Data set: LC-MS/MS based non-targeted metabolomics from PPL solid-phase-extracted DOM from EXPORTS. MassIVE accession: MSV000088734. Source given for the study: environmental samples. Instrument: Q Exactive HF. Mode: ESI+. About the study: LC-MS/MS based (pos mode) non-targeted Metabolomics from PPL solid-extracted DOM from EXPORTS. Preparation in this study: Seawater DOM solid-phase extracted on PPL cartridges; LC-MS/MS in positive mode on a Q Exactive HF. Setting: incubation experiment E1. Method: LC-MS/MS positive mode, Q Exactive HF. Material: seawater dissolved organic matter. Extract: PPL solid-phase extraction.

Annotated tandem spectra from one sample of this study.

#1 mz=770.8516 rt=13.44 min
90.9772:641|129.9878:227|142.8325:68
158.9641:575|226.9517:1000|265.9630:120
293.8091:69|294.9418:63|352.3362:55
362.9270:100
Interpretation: No annotation.

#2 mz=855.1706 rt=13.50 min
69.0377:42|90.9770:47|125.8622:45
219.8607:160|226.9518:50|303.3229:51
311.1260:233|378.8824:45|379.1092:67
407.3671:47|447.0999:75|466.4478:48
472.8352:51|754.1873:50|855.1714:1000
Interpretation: Not annotated.

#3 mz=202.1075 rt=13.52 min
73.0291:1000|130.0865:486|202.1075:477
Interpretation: Ion formula C9H16NO4+; adduct and structure open. Class: Carboxylic acids and derivatives.
Peaks:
202.1075 precursor
130.0865 C6H12NO2+ (C3H4O2 lost)
73.0291 C3H5O2+ (C6H11NO2 lost)
